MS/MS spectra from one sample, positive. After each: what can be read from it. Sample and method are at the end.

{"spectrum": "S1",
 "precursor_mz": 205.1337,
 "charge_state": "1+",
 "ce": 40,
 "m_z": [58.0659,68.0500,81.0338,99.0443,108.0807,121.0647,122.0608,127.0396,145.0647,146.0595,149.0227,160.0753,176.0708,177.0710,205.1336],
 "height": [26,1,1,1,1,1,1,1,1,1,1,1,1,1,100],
 "ion": ["C3H8N+","","","","C7H10N+ (C5H7NO lost)","","","","","","","","","","C12H17N2O+ (precursor)"]}
Assignment: Ion C12H17N2O+, likely [M+H]+ of C12H16N2O; structure open. It comes off at 3 s.
Ranked candidates for C12H16N2O [M+H]+: N-Methylcytisine, CN1CC2CC(C1)c1cccc(=O)n1C2, p=0.48 | none of these, p=0.52

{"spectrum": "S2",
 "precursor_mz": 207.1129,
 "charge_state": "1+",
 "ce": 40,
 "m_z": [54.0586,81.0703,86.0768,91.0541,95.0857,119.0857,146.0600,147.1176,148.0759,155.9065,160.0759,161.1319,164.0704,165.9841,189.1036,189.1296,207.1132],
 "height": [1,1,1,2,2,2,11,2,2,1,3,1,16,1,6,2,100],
 "ion": ["","C6H9+","","C7H7+","C7H11+","C9H11+ (C2H4N2O2 lost)","C9H8NO+ (C2H7NO lost)","","C9H10NO+ (C2H5NO lost)","","C10H10NO+ (CH5NO lost)","","C9H10NO2+ (C2H5N lost)","","C11H13N2O+ (H2O lost)","","C11H15N2O2+ (precursor)"]}
Assignment: Ion C11H15N2O2+, likely [M+H]+ of C11H14N2O2; structure open. It comes off at 3 s.

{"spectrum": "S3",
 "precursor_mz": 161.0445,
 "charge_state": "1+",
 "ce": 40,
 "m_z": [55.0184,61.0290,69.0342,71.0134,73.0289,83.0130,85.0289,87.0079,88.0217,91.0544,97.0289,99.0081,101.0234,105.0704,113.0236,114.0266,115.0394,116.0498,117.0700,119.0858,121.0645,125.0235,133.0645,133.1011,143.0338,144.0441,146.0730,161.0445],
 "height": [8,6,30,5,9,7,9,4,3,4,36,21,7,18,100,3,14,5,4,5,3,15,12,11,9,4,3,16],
 "ion": ["C3H3O+","C2H5O2+","C4H5O+ (C2H4O4 lost)","C3H3O2+ (C3H6O3 lost)","C3H5O2+ (C3H4O3 lost)","C4H3O2+ (C2H6O3 lost)","C4H5O2+ (C2H4O3 lost)","","","","C5H5O2+ (CH2O2 + H2O lost)","C4H3O3+ (C2H6O2 lost)","C4H5O3+ (C2H4O2 lost)","","C5H5O3+ (CH4O2 lost)","","C5H7O3+ (CH2O2 lost)","","","","","C6H5O3+ (2 H2O lost)","","","C6H7O4+ (H2O lost)","","","C6H9O5+ (precursor)"]}
Assignment: Composition C6H9O5+; not identified further. It comes off at 3 s.

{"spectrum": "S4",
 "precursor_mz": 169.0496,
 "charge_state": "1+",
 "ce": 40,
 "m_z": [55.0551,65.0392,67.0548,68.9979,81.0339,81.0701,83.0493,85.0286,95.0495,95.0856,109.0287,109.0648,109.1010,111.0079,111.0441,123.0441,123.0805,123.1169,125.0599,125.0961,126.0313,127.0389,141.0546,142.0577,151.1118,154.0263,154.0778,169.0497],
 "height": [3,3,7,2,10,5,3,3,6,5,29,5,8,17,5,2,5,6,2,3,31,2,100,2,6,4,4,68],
 "ion": ["","","C5H7+","","C5H5O+ (C3H4O3 lost)","C6H9+ (C2O4 lost)","","","C6H7O+ (C2H2O3 lost)","","C6H5O2+ (C2H4O2 lost)","","","C5H3O3+ (C3H6O lost)","C6H7O2+ (C2H2O2 lost)","","","","","","C6H6O3+•","","C7H9O3+ (CO lost)","","","","","C8H9O4+ (precursor)"]}
Assignment: Ion C8H9O4+, likely [M+H]+ of C8H8O4; structure open. It comes off at 3 s.
Ranked candidates for C8H8O4 [M+H]+: 2,6-Dimethoxyquinone, COC1=CC(=O)C=C(OC)C1=O, p=0.30 | 2,5-Dimethoxy-1,4-benzoquinone, COC1=CC(=O)C(OC)=CC1=O, p=0.17 | 4,5-dimethoxycyclohexa-3,5-diene-1,2-dione, COC1=CC(=O)C(=O)C=C1OC, p=0.09 | 3,5-dimethoxycyclohexa-3,5-diene-1,2-dione, COC1=CC(=O)C(=O)C(OC)=C1, p=0.05 | none of these, p=0.39

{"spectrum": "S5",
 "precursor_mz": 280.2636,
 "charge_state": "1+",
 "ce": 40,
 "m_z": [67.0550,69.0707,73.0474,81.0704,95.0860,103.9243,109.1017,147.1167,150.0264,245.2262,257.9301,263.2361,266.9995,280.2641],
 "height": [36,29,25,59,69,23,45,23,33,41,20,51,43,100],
 "ion": ["C5H7+","C5H9+","","C6H9+","C7H11+","","C8H13+","C11H15+","","C18H29+ (H2O + NH3 lost)","","","","C18H34NO+ (precursor)"]}
Assignment: Composition C18H34NO+; not identified further. It comes off at 4 s.

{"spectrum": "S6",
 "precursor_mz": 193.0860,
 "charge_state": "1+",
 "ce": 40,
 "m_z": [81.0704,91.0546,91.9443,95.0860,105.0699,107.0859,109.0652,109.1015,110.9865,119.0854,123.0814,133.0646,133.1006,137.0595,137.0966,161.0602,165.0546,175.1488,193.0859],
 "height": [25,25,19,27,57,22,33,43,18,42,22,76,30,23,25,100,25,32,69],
 "ion": ["C6H9+","C7H7+","","C7H11+ (C4H2O3 lost)","C8H9+ (C3H4O3 lost)","C8H11+ (C3H2O3 lost)","C7H9O+ (C4H4O2 lost)","C8H13+ (C3O3 lost)","","C9H11+ (C2H2O3 lost)","C8H11O+ (C3H2O2 lost)","C9H9O+ (C2H4O2 lost)","","C8H9O2+ (C3H4O lost)","C9H13O+ (C2O2 lost)","C10H9O2+ (CH4O lost)","C9H9O3+ (C2H4 lost)","","C11H13O3+ (precursor)"]}
Assignment: Composition C11H13O3+; not identified further. Likely class: Phenols. It comes off at 6 s.
Ranked candidates for C11H14O4 [M+H-H2O]+: Sinapyl alcohol, COc1cc(C=CCO)cc(OC)c1O, p=0.31 | none of these, p=0.69

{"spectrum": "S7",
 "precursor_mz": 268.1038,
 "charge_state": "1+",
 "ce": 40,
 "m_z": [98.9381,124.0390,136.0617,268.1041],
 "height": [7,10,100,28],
 "ion": ["","C6H6NO2+","C5H6N5+","C10H14N5O4+ (precursor)"]}
Assignment: Composition C10H14N5O4+; not identified further. It comes off at 6 s.
Ranked candidates for C10H13N5O4 [M+H]+: 2-(hydroxymethyl)-5-(2-imino-1H-purin-9-yl)oxolane-3,4-diol, N=c1nc2c(c[nH]1)ncn2C1OC(CO)C(O)C1O, p=0.14 | Adenosine, Nc1ncnc2c1ncn2C1OC(CO)C(O)C1O, p=0.07 | 2-(6-aminopurin-9-yl)-5-methoxyoxolane-3,4-diol, COC1OC(n2cnc3c(N)ncnc32)C(O)C1O, p=0.07 | none of these, p=0.72

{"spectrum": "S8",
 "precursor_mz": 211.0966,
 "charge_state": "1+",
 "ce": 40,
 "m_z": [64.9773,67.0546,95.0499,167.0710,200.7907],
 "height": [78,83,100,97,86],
 "ion": ["","C5H7+","C6H7O+","C9H11O3+ (C2H4O lost)",""]}
Assignment: Composition C11H15O4+; not identified further. It comes off at 8 s.

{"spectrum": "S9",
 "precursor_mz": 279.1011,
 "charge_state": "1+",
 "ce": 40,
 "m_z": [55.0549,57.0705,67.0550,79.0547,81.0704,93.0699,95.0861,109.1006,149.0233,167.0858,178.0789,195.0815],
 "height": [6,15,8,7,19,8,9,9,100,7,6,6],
 "ion": ["C4H7+","","C5H7+","C6H7+","C6H9+","C7H9+","","","C8H5O3+","C13H11+","","C14H11O+ (C4H4O2 lost)"]}
Assignment: Composition C18H15O3+; not identified further. It comes off at 9 s.

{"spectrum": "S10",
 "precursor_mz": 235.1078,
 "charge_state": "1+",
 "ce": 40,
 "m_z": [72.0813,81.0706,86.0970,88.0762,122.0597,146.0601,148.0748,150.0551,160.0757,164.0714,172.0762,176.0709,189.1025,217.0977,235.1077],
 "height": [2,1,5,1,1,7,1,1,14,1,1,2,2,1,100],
 "ion": ["C4H10N+","","","C4H10NO+","C7H8NO+","C9H8NO+ (C3H7NO2 lost)","","C8H8NO2+ (C4H7NO lost)","C10H10NO+ (C2H5NO2 lost)","C9H10NO2+ (C3H5NO lost)","","C10H10NO2+ (C2H5NO lost)","C11H13N2O+ (CH2O2 lost)","C12H13N2O2+ (H2O lost)","C12H15N2O3+ (precursor)"]}
Assignment: Ion C12H15N2O3+, likely [M+H]+ of C12H14N2O3; structure open. It comes off at 13 s.
Ranked candidates for C12H14N2O3 [M+H]+: O=C(CO)NCCc1c[nH]c2ccc(O)cc12 (in silico), p=0.05 | O=C(O)N1CC2CC(C1)c1cccc(=O)n1C2 (in silico), p=0.03 | O=C(O)C1NCC2CC1Cn1c2cccc1=O (in silico), p=0.03 | none of these, p=0.89

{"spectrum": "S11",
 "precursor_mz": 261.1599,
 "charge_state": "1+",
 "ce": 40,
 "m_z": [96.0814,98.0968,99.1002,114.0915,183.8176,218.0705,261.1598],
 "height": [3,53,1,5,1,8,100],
 "ion": ["C6H10N+","C6H12N+","","C6H12NO+","","","C15H21N2O2+ (precursor)"]}
Assignment: Composition C15H21N2O2+; not identified further. It comes off at 14 s.

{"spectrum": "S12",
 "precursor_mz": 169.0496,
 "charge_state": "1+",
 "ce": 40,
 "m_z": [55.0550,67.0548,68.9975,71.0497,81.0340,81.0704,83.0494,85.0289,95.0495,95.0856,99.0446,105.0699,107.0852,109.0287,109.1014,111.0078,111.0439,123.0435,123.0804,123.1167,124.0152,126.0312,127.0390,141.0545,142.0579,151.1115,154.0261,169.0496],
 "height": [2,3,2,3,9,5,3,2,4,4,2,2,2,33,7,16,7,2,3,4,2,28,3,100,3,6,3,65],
 "ion": ["","","","","C5H5O+ (C3H4O3 lost)","C6H9+ (C2O4 lost)","","","C6H7O+ (C2H2O3 lost)","","","","","C6H5O2+ (C2H4O2 lost)","","C5H3O3+ (C3H6O lost)","C6H7O2+ (C2H2O2 lost)","","","","","C6H6O3+•","","C7H9O3+ (CO lost)","","","","C8H9O4+ (precursor)"]}
Assignment: Ion C8H9O4+, likely [M+H]+ of C8H8O4; structure open. It comes off at 14 s.
Ranked candidates for C8H8O4 [M+H]+: 2,6-Dimethoxyquinone, COC1=CC(=O)C=C(OC)C1=O, p=0.30 | 2,5-Dimethoxy-1,4-benzoquinone, COC1=CC(=O)C(OC)=CC1=O, p=0.17 | 4,5-dimethoxycyclohexa-3,5-diene-1,2-dione, COC1=CC(=O)C(=O)C=C1OC, p=0.09 | 3,5-dimethoxycyclohexa-3,5-diene-1,2-dione, COC1=CC(=O)C(=O)C(OC)=C1, p=0.05 | none of these, p=0.39

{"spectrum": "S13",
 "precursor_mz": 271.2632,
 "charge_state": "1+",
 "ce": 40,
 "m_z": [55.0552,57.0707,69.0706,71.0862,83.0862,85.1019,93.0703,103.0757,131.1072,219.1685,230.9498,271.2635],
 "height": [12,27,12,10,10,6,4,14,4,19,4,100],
 "ion": ["C4H7+","C4H9+","C5H9+","C5H11+","C6H11+","C6H13+","C7H9+","C5H11O2+","C7H15O2+","","","C17H35O2+ (precursor)"]}
Assignment: Ion C17H35O2+, likely [M+H]+ of C17H34O2; structure open. Likely class: Fatty Acyls. It comes off at 14 s.

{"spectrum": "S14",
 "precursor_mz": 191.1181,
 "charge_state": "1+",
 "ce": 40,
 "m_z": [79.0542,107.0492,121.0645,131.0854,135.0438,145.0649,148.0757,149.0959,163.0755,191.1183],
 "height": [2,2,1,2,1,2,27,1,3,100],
 "ion": ["C6H7+","C7H7O+ (C4H8N2 lost)","C8H9O+ (C3H6N2 lost)","C10H11+ (CH4N2O lost)","","C10H9O+ (CH6N2 lost)","C9H10NO+ (C2H5N lost)","C10H13O+ (CH2N2 lost)","","C11H15N2O+ (precursor)"]}
Assignment: Composition C11H15N2O+; not identified further. Likely class: Lupin alkaloids. Possibly formed in the source. It comes off at 14 s.

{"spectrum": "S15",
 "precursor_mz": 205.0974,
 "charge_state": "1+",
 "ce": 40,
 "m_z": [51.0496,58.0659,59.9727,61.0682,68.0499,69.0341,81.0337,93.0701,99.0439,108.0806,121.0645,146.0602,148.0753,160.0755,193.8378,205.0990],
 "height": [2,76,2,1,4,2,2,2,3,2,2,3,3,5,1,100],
 "ion": ["","C3H8N+","","","C4H6N+","","","","C5H7O2+","","","C9H8NO+ (C2H5NO lost)","","C10H10NO+ (CH3NO lost)","","C11H13N2O2+ (precursor)"]}
Assignment: Composition C11H13N2O2+; not identified further. It comes off at 15 s.

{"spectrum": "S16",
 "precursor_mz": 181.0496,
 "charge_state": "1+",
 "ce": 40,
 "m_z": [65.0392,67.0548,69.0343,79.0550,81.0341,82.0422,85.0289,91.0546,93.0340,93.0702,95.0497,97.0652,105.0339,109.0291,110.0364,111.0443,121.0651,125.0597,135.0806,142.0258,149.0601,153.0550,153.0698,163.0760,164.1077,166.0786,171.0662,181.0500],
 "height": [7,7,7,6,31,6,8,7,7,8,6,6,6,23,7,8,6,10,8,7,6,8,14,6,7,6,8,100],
 "ion": ["C5H5+","C5H7+","C4H5O+","C6H7+","C5H5O+","","C4H5O2+ (C5H4O2 lost)","C7H7+ (C2H2O4 lost)","C6H5O+ (C3H4O3 lost)","C7H9+ (C2O4 lost)","C6H7O+ (C3H2O3 lost)","C6H9O+ (C3O3 lost)","C7H5O+ (C2H4O3 lost)","C6H5O2+ (C3H4O2 lost)","C6H6O2+•","C6H7O2+ (C3H2O2 lost)","","C7H9O2+ (C2O2 lost)","","C6H6O4+•","","C8H9O3+ (CO lost)","","","","","","C9H9O4+ (precursor)"]}
Assignment: Composition C9H9O4+; not identified further. It comes off at 15 s.

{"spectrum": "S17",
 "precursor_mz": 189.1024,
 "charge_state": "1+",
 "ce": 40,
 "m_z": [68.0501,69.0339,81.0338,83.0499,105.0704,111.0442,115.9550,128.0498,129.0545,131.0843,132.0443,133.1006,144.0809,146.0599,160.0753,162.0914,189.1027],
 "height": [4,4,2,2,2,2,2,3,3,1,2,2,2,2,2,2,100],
 "ion": ["C4H6N+","C4H5O+","C5H5O+","C5H7O+","C8H9+ (C3H4N2O lost)","","","C9H6N+ (C2H7NO lost)","","","C8H6NO+ (C3H7N lost)","C10H13+ (CN2O lost)","C10H10N+ (CH3NO lost)","C9H8NO+ (C2H5N lost)","C10H10NO+ (CH3N lost)","C10H12NO+ (HCN lost)","C11H13N2O+ (precursor)"]}
Assignment: Tentative composition C11H13N2O+. Possibly formed in the source. It comes off at 15 s.

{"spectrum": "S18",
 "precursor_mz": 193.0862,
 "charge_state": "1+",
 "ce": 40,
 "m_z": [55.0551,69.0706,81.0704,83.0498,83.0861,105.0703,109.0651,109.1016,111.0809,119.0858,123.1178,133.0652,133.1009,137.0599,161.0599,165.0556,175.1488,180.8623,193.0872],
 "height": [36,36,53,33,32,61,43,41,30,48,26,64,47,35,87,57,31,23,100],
 "ion": ["C4H7+","C5H9+","C6H9+","C5H7O+","","C8H9+ (C3H4O3 lost)","C7H9O+ (C4H4O2 lost)","C8H13+ (C3O3 lost)","C7H11O+ (C4H2O2 lost)","C9H11+ (C2H2O3 lost)","","C9H9O+ (C2H4O2 lost)","","C8H9O2+ (C3H4O lost)","C10H9O2+ (CH4O lost)","C9H9O3+ (C2H4 lost)","","","C11H13O3+ (precursor)"]}
Assignment: Composition C11H13O3+; not identified further. It comes off at 17 s.

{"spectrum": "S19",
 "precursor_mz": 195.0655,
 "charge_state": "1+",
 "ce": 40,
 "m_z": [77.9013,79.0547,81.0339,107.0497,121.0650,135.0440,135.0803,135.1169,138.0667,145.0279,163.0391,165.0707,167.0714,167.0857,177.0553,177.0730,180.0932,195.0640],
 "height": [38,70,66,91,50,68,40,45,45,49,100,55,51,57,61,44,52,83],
 "ion": ["","C6H7+","C5H5O+","C7H7O+ (C3H4O3 lost)","C8H9O+ (C2H2O3 lost)","C8H7O2+ (C2H4O2 lost)","","","","C9H5O2+ (CH6O2 lost)","C9H7O3+ (CH4O lost)","","C9H11O3+ (CO lost)","","C10H9O3+ (H2O lost)","","","C10H11O4+ (precursor)"]}
Assignment: Composition C10H11O4+; not identified further. It comes off at 18 s.
Ranked candidates for C10H10O4 [M+H]+: Methyl 2,5-dihydroxycinnamate, COC(=O)C=Cc1cc(O)ccc1O, p=0.13 | methyl 2-hydroxy-2,3-dihydro-1-benzofuran-4-carboxylate, COC(=O)c1cccc2c1CC(O)O2, p=0.04 | CC=CC12OC1C(=O)C(OC)=CC2=O, p=0.03 | none of these, p=0.80

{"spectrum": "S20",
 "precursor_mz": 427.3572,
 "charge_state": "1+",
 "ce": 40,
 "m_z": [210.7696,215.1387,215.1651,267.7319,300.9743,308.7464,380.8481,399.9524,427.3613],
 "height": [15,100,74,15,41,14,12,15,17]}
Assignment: Unknown. It comes off at 18 s.

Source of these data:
Source: Triticum aestivum
Acquired on: Thermo Q Exactive HF-X Orbitrap
Material: grain
Method: positive polarity, C18
Strain: Zhoumai 22
Extract: 80% methanol
Run details: sample source: wheat grains; cultivar: ZM22
Data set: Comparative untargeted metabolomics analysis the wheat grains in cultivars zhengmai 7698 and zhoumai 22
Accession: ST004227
